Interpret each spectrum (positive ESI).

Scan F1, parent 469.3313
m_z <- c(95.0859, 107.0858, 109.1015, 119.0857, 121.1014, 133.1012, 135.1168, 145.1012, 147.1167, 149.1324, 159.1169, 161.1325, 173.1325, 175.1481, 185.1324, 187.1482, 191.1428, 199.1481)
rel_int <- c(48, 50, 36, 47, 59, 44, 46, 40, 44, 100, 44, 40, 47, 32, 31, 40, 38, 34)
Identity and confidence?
[M+H]+ of C30H44O4; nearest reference CC1(C(=O)O)CCC2(C)CCC3(C)C(=C2C1)CC(=O)C1C2(C)CCC(=O)C(C)(C)C2CCC13C, or a close isomer. RT 3.4 min.
Fragment ions: m/z 95.0859 C7H11+; m/z 107.0858 C8H11+; m/z 109.1015 C8H13+; m/z 119.0857 C9H11+; m/z 199.1481 C15H19+

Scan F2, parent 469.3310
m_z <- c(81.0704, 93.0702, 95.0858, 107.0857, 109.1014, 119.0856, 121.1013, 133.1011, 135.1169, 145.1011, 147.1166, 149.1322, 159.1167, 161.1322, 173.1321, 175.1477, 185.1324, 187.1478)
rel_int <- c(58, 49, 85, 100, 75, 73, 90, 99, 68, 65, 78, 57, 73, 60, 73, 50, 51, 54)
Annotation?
[M+H]+ of C30H44O4; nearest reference CC1(C)C(=O)CCC2(C)C1CCC1(C)C2C(=O)CC2=C3CC(C)(C(=O)O)CCC3(C)CCC21C, or a close isomer. RT 3.4 min.
Fragment ions: m/z 81.0704 C6H9+; m/z 93.0702 C7H9+; m/z 95.0858 C7H11+; m/z 107.0857 C8H11+; m/z 109.1014 C8H13+; m/z 119.0856 C9H11+

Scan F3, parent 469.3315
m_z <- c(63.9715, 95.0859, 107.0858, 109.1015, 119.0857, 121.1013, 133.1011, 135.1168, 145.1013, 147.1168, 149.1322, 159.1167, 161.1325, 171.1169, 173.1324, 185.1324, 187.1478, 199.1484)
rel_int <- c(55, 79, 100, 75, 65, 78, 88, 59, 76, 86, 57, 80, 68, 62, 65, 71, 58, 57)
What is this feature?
[M+H]+ of C30H44O4; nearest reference CC1(C(=O)O)CCC2(C)CCC3(C)C(=C2C1)CC(=O)C1C2(C)CCC(=O)C(C)(C)C2CCC13C, or a close isomer. RT 3.5 min.
Fragment ions: m/z 95.0859 C7H11+; m/z 107.0858 C8H11+; m/z 109.1015 C8H13+; m/z 119.0857 C9H11+; m/z 171.1169 C13H15+; m/z 199.1484 C15H19+

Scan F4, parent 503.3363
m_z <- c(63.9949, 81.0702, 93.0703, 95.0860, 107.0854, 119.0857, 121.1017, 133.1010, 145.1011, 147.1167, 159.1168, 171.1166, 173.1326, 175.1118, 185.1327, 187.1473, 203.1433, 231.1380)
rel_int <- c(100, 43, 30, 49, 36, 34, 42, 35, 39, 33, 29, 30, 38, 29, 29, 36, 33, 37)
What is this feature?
Unassigned. RT 3.5 min.

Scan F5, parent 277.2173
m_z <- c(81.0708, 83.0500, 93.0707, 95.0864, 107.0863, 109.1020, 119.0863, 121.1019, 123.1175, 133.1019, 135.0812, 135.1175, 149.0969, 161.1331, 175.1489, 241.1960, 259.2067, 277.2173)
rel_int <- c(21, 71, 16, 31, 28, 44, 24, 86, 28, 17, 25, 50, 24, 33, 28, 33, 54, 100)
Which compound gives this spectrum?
C18H30O3, [M+H-H2O]+: FA 18:3;O or an isomer (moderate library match). RT 3.6 min.
Fragment ions: m/z 81.0708 C6H9+; m/z 93.0707 C7H9+; m/z 95.0864 C7H11+; m/z 107.0863 C8H11+; m/z 109.1020 C8H13+; m/z 119.0863 C9H11+; m/z 241.1960 C18H25+ (loss of 2 H2O); m/z 259.2067 C18H27O+ (loss of H2O); m/z 277.2173 precursor

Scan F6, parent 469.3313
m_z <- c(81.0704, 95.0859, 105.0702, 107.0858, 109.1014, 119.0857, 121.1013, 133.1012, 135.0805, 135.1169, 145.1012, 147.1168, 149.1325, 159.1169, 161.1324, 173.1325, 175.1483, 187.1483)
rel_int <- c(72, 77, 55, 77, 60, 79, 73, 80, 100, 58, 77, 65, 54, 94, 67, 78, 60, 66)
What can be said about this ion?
Level 3: C30H44O4 | [M+H]+ | CC1(C(=O)O)CCC2(C)CCC3(C)C(=C2C1)CC(=O)C1C2(C)CCC(=O)C(C)(C)C2CCC13C or isomer. RT 3.7 min.
Fragment ions: m/z 81.0704 C6H9+; m/z 95.0859 C7H11+; m/z 105.0702 C8H9+; m/z 107.0858 C8H11+; m/z 109.1014 C8H13+; m/z 119.0857 C9H11+; m/z 135.0805 C9H11O+

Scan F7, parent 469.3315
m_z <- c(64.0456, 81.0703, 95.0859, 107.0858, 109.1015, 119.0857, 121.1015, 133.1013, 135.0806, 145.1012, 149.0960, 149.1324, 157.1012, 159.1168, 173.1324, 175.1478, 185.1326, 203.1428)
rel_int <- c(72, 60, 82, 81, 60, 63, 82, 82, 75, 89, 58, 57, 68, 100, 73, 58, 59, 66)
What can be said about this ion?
[M+H]+ of C30H44O4; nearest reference O=C(O)C1(C)CCC2(C)CCC3(C)C(=C2C1)CC(=O)C1C2(C)CCC(=O)C(C)(C)C2CCC13C, or a close isomer. RT 3.8 min.
Fragment ions: m/z 81.0703 C6H9+; m/z 95.0859 C7H11+; m/z 107.0858 C8H11+; m/z 109.1015 C8H13+; m/z 119.0857 C9H11+; m/z 135.0806 C9H11O+; m/z 149.0960 C10H13O+; m/z 157.1012 C12H13+

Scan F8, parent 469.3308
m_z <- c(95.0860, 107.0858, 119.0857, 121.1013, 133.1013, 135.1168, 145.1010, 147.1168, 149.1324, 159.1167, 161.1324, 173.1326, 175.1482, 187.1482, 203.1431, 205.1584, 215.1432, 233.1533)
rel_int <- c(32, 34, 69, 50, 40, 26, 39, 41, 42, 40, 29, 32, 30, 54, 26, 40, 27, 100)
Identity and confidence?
Formula only (level 4): C30H44O4, [M+H]+. RT 3.8 min.
Fragment ions: m/z 95.0860 C7H11+; m/z 107.0858 C8H11+; m/z 119.0857 C9H11+; m/z 203.1431 C14H19O+; m/z 205.1584 C14H21O+; m/z 215.1432 C15H19O+; m/z 233.1533 C15H21O2+

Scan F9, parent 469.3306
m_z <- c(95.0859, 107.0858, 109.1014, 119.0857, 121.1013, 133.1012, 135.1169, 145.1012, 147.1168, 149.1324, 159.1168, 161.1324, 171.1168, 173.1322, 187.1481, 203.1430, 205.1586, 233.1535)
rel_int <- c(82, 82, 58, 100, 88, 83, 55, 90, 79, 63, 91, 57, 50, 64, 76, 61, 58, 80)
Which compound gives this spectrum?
C30H44O4, [M+H]+: CC1(C(=O)O)CCC2(C)CCC3(C)C(=C2C1)CC(=O)C1C2(C)CCC(=O)C(C)(C)C2CCC13C or an isomer (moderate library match). RT 3.8 min.
Fragment ions: m/z 95.0859 C7H11+; m/z 107.0858 C8H11+; m/z 109.1014 C8H13+; m/z 119.0857 C9H11+; m/z 171.1168 C13H15+

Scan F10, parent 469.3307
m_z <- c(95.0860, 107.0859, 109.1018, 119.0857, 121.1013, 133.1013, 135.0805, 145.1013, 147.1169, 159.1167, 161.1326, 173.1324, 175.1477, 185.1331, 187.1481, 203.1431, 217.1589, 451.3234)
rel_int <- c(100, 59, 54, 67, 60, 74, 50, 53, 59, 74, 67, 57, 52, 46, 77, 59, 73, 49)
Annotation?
Level 3: C30H44O4 | [M+H]+ | CC1(C(=O)O)CCC2(C)CCC3(C)C(=C2C1)CC(=O)C1C2(C)CCC(=O)C(C)(C)C2CCC13C or isomer. RT 3.9 min.
Fragment ions: m/z 95.0860 C7H11+; m/z 107.0859 C8H11+; m/z 109.1018 C8H13+; m/z 119.0857 C9H11+; m/z 135.0805 C9H11O+; m/z 217.1589 C15H21O+; m/z 451.3234 C30H43O3+ (loss of H2O)

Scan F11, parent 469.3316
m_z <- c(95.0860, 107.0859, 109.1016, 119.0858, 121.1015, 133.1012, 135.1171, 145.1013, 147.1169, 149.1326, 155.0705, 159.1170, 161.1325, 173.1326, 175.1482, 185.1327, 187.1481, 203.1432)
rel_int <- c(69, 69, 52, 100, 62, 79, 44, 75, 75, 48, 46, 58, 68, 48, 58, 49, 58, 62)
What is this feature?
C30H44O4, [M+H]+: CC1(C)C(=O)CCC2(C)C1CCC1(C)C2C(=O)CC2=C3CC(C)(C(=O)O)CCC3(C)CCC21C or an isomer (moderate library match). RT 3.9 min.
Fragment ions: m/z 95.0860 C7H11+; m/z 107.0859 C8H11+; m/z 109.1016 C8H13+; m/z 119.0858 C9H11+

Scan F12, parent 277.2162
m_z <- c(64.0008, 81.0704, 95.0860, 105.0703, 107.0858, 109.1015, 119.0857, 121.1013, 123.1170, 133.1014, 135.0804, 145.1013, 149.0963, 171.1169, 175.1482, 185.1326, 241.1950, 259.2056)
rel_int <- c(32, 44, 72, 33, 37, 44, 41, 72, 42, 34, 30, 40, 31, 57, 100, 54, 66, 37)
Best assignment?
Level 4: C18H28O2 | [M+H]+. RT 4.0 min.
Fragment ions: m/z 81.0704 C6H9+; m/z 95.0860 C7H11+; m/z 105.0703 C8H9+; m/z 107.0858 C8H11+; m/z 109.1015 C8H13+; m/z 119.0857 C9H11+; m/z 135.0804 C9H11O+; m/z 149.0963 C10H13O+; m/z 241.1950 C18H25+ (loss of 2 H2O); m/z 259.2056 C18H27O+ (loss of H2O)

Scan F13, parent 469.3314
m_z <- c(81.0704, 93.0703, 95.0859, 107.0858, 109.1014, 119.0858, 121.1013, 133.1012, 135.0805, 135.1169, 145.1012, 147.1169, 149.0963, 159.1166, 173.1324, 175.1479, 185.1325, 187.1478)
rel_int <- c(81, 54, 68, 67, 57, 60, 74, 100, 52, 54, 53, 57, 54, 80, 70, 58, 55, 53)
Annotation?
Level 3: C30H44O4 | [M+H]+ | CC1(C(=O)O)CCC2(C)CCC3(C)C(=C2C1)CC(=O)C1C2(C)CCC(=O)C(C)(C)C2CCC13C or isomer. RT 4.0 min.
Fragment ions: m/z 81.0704 C6H9+; m/z 93.0703 C7H9+; m/z 95.0859 C7H11+; m/z 107.0858 C8H11+; m/z 109.1014 C8H13+; m/z 119.0858 C9H11+; m/z 135.0805 C9H11O+; m/z 149.0963 C10H13O+

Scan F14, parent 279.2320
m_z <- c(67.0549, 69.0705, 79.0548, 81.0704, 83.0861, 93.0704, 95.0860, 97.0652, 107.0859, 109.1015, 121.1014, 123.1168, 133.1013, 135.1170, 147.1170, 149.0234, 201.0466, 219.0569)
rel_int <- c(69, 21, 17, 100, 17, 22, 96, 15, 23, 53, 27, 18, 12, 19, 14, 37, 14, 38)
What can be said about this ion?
[M+H-H2O]+ of FA 18:2;O, C18H32O3; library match, given at the level the spectrum supports. (fatty acid). RT 4.0 min.
Fragment ions: m/z 67.0549 C5H7+; m/z 69.0705 C5H9+; m/z 79.0548 C6H7+; m/z 81.0704 C6H9+; m/z 83.0861 C6H11+; m/z 93.0704 C7H9+; m/z 95.0860 C7H11+; m/z 97.0652 C6H9O+; m/z 107.0859 C8H11+; m/z 109.1015 C8H13+

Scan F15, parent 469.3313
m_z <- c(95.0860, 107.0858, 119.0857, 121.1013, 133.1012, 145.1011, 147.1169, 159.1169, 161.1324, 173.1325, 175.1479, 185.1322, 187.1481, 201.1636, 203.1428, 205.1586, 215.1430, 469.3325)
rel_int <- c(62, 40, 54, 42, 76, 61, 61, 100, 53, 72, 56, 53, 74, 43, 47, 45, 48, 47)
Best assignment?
C30H44O4, [M+H]+: CC1(C(=O)O)CCC2(C)CCC3(C)C(=C2C1)CC(=O)C1C2(C)CCC(=O)C(C)(C)C2CCC13C or an isomer (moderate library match). RT 4.0 min.
Fragment ions: m/z 95.0860 C7H11+; m/z 107.0858 C8H11+; m/z 119.0857 C9H11+; m/z 215.1430 C15H19O+; m/z 469.3325 precursor

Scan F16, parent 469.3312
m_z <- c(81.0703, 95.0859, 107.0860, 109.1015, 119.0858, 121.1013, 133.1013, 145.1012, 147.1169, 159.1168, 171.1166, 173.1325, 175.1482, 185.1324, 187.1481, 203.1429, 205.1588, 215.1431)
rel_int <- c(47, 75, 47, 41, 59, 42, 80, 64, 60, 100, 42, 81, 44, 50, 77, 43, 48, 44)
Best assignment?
Level 3: C30H44O4 | [M+H]+ | CC1(C(=O)O)CCC2(C)CCC3(C)C(=C2C1)CC(=O)C1C2(C)CCC(=O)C(C)(C)C2CCC13C or isomer. RT 4.0 min.
Fragment ions: m/z 81.0703 C6H9+; m/z 95.0859 C7H11+; m/z 107.0860 C8H11+; m/z 109.1015 C8H13+; m/z 119.0858 C9H11+; m/z 171.1166 C13H15+; m/z 215.1431 C15H19O+

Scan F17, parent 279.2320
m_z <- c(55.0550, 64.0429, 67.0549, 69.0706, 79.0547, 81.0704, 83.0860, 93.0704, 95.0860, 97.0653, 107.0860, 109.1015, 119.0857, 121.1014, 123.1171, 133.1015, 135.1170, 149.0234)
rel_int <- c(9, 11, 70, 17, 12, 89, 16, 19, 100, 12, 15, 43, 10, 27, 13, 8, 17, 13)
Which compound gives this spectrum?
FA 18:2;O, C18H32O3, [M+H-H2O]+ (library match). Only the carbons, unsaturation and extra oxygens of the chain are known. RT 4.1 min.
Fragment ions: m/z 55.0550 C4H7+; m/z 67.0549 C5H7+; m/z 69.0706 C5H9+; m/z 79.0547 C6H7+; m/z 81.0704 C6H9+; m/z 83.0860 C6H11+; m/z 93.0704 C7H9+; m/z 95.0860 C7H11+; m/z 97.0653 C6H9O+; m/z 107.0860 C8H11+; m/z 109.1015 C8H13+; m/z 119.0857 C9H11+

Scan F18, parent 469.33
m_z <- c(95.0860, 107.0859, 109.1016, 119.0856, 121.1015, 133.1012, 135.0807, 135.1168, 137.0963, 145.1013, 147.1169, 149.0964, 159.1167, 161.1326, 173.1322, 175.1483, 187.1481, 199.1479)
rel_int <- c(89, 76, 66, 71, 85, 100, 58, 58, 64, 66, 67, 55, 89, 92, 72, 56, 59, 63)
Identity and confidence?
C30H44O4, [M+H]+: CC1(C(=O)O)CCC2(C)CCC3(C)C(=C2C1)CC(=O)C1C2(C)CCC(=O)C(C)(C)C2CCC13C or an isomer (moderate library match). RT 4.2 min.
Fragment ions: m/z 95.0860 C7H11+; m/z 107.0859 C8H11+; m/z 109.1016 C8H13+; m/z 119.0856 C9H11+; m/z 135.0807 C9H11O+; m/z 137.0963 C9H13O+; m/z 149.0964 C10H13O+; m/z 199.1479 C15H19+

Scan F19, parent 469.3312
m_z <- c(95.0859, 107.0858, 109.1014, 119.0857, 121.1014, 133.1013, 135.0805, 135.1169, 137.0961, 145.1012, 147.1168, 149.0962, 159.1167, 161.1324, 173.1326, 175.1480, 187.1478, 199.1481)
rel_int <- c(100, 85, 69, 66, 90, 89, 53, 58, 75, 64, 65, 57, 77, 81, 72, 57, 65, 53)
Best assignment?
[M+H]+ of C30H44O4; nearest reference CC1(C(=O)O)CCC2(C)CCC3(C)C(=C2C1)CC(=O)C1C2(C)CCC(=O)C(C)(C)C2CCC13C, or a close isomer. RT 4.2 min.
Fragment ions: m/z 95.0859 C7H11+; m/z 107.0858 C8H11+; m/z 109.1014 C8H13+; m/z 119.0857 C9H11+; m/z 135.0805 C9H11O+; m/z 137.0961 C9H13O+; m/z 149.0962 C10H13O+; m/z 199.1481 C15H19+

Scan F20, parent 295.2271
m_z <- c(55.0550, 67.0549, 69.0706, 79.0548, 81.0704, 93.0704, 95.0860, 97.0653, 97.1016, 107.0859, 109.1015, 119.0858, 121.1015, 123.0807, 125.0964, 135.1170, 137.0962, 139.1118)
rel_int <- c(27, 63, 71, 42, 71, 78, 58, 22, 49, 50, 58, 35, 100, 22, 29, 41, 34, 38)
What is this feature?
[M+H]+ of C18H30O3. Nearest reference: FA 18:3;O; the fit is partial. RT 4.2 min.
Fragment ions: m/z 55.0550 C4H7+; m/z 67.0549 C5H7+; m/z 69.0706 C5H9+; m/z 79.0548 C6H7+; m/z 81.0704 C6H9+; m/z 93.0704 C7H9+; m/z 95.0860 C7H11+; m/z 97.0653 C6H9O+; m/z 97.1016 C7H13+; m/z 107.0859 C8H11+; m/z 109.1015 C8H13+; m/z 119.0858 C9H11+; m/z 123.0807 C8H11O+; m/z 125.0964 C8H13O+; m/z 137.0962 C9H13O+

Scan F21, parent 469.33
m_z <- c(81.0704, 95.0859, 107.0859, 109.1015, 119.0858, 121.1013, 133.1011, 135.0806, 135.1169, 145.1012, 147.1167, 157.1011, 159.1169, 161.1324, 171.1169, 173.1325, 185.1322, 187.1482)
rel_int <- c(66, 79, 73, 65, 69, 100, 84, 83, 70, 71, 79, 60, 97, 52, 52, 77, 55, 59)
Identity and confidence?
C30H44O4, [M+H]+: CC1(C(=O)O)CCC2(C)CCC3(C)C(=C2C1)CC(=O)C1C2(C)CCC(=O)C(C)(C)C2CCC13C or an isomer (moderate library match). RT 4.3 min.
Fragment ions: m/z 81.0704 C6H9+; m/z 95.0859 C7H11+; m/z 107.0859 C8H11+; m/z 109.1015 C8H13+; m/z 119.0858 C9H11+; m/z 135.0806 C9H11O+; m/z 157.1011 C12H13+; m/z 171.1169 C13H15+

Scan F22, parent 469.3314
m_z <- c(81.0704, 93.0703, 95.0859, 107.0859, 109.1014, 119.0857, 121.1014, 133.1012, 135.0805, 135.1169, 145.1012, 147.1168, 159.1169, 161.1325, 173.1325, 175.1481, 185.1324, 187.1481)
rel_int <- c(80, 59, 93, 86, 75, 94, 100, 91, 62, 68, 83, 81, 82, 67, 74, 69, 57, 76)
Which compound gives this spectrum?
C30H44O4, [M+H]+: CC1(C(=O)O)CCC2(C)CCC3(C)C(=C2C1)CC(=O)C1C2(C)CCC(=O)C(C)(C)C2CCC13C or an isomer (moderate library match). RT 4.3 min.
Fragment ions: m/z 81.0704 C6H9+; m/z 93.0703 C7H9+; m/z 95.0859 C7H11+; m/z 107.0859 C8H11+; m/z 109.1014 C8H13+; m/z 119.0857 C9H11+; m/z 135.0805 C9H11O+

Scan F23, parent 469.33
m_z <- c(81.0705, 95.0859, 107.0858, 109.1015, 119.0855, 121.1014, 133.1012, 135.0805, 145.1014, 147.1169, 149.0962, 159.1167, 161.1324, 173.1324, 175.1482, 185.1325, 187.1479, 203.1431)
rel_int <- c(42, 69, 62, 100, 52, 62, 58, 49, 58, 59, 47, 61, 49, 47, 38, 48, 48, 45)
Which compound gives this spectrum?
C30H44O4, [M+H]+: CC1(C(=O)O)CCC2(C)CCC3(C)C(=C2C1)CC(=O)C1C2(C)CCC(=O)C(C)(C)C2CCC13C or an isomer (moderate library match). RT 4.3 min.
Fragment ions: m/z 81.0705 C6H9+; m/z 95.0859 C7H11+; m/z 107.0858 C8H11+; m/z 109.1015 C8H13+; m/z 119.0855 C9H11+; m/z 135.0805 C9H11O+; m/z 149.0962 C10H13O+

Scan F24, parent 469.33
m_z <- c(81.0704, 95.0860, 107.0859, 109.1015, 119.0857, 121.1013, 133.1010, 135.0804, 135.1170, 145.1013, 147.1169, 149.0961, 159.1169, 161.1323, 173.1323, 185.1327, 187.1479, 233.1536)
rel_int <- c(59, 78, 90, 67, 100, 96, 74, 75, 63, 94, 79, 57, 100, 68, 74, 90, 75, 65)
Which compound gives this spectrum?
C30H44O4, [M+H]+: CC1(C(=O)O)CCC2(C)CCC3(C)C(=C2C1)CC(=O)C1C2(C)CCC(=O)C(C)(C)C2CCC13C or an isomer (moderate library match). RT 4.4 min.
Fragment ions: m/z 81.0704 C6H9+; m/z 95.0860 C7H11+; m/z 107.0859 C8H11+; m/z 109.1015 C8H13+; m/z 119.0857 C9H11+; m/z 135.0804 C9H11O+; m/z 149.0961 C10H13O+

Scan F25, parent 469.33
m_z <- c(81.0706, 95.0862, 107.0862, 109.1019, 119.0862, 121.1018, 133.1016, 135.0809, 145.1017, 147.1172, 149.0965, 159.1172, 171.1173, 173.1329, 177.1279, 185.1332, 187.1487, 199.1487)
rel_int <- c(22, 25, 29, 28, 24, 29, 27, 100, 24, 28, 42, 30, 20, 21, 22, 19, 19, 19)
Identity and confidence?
[M+H]+ of C30H44O4; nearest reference C1(=O)CCC2(C)C(CCC3(C)C2C(=O)CC2=C4CC(C)(C(=O)O)CCC4(C)CCC23C)C1(C)C, or a close isomer. RT 4.4 min.
Fragment ions: m/z 81.0706 C6H9+; m/z 95.0862 C7H11+; m/z 107.0862 C8H11+; m/z 109.1019 C8H13+; m/z 119.0862 C9H11+; m/z 135.0809 C9H11O+; m/z 149.0965 C10H13O+; m/z 171.1173 C13H15+; m/z 177.1279 C12H17O+; m/z 199.1487 C15H19+

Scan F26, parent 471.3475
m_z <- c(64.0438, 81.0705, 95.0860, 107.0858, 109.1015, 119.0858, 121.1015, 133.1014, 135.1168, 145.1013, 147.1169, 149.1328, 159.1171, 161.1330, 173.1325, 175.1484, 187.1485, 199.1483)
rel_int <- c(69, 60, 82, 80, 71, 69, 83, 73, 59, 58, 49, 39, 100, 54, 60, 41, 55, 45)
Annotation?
Formula C30H46O4, ion [M+H]+. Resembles Enoxolone (C1C(=O)C2C3(C)CCC(O)C(C)(C)C3CCC2(C)C2(C)CCC3(C)CCC(C)(C(=O)O)CC3=C12) but not peak for peak; possibly an isomer. Alternative with the same formula: CC1(C(=O)O)CCC2(C)CCC3(C)C(=CC(=O)C4C5(C)CCC(O)C(C)(C)C5CCC43C)C2C1. RT 4.4 min.
Fragment ions: m/z 81.0705 C6H9+; m/z 95.0860 C7H11+; m/z 107.0858 C8H11+; m/z 109.1015 C8H13+; m/z 119.0858 C9H11+; m/z 199.1483 C15H19+

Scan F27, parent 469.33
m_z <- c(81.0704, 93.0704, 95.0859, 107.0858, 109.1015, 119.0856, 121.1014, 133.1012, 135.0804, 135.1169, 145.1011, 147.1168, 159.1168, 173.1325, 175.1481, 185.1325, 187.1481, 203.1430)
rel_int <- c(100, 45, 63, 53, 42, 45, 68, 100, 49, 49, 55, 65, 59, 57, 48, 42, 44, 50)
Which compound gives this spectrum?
C30H44O4, [M+H]+: CC1(C(=O)O)CCC2(C)CCC3(C)C(=C2C1)CC(=O)C1C2(C)CCC(=O)C(C)(C)C2CCC13C or an isomer (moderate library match). RT 4.5 min.
Fragment ions: m/z 81.0704 C6H9+; m/z 93.0704 C7H9+; m/z 95.0859 C7H11+; m/z 107.0858 C8H11+; m/z 109.1015 C8H13+; m/z 119.0856 C9H11+; m/z 135.0804 C9H11O+

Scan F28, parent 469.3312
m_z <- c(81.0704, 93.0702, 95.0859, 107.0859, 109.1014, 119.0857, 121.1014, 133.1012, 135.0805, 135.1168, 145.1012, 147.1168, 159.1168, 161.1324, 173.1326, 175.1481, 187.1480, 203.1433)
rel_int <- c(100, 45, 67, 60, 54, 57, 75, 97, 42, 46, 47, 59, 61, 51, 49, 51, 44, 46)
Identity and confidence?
C30H44O4, [M+H]+: C12(C)CCC(=O)C(C)(C)C1CCC1(C)C2C(=O)CC2=C3CC(C)(C(=O)O)CCC3(C)CCC21C or an isomer (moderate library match). RT 4.5 min.
Fragment ions: m/z 81.0704 C6H9+; m/z 93.0702 C7H9+; m/z 95.0859 C7H11+; m/z 107.0859 C8H11+; m/z 109.1014 C8H13+; m/z 119.0857 C9H11+; m/z 135.0805 C9H11O+

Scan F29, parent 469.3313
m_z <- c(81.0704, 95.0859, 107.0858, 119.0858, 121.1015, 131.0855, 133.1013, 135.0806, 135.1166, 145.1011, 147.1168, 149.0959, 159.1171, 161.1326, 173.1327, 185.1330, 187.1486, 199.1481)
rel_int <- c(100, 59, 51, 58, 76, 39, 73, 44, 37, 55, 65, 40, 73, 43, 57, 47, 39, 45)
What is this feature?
[M+H]+ of C30H44O4; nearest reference CC1(C(=O)O)CCC2(C)CCC3(C)C(=C2C1)CC(=O)C1C2(C)CCC(=O)C(C)(C)C2CCC13C, or a close isomer. RT 4.5 min.
Fragment ions: m/z 81.0704 C6H9+; m/z 95.0859 C7H11+; m/z 107.0858 C8H11+; m/z 119.0858 C9H11+; m/z 135.0806 C9H11O+; m/z 149.0959 C10H13O+; m/z 199.1481 C15H19+

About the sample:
Organism: Euphorbiaceae
Mass spectrometer: Q-Exactive Plus
Preparation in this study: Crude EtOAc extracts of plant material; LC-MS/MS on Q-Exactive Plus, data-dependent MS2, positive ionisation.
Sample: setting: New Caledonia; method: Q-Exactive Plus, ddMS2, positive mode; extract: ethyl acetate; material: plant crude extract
Title: New Caledonian Euphorbiaceae part2
Accession: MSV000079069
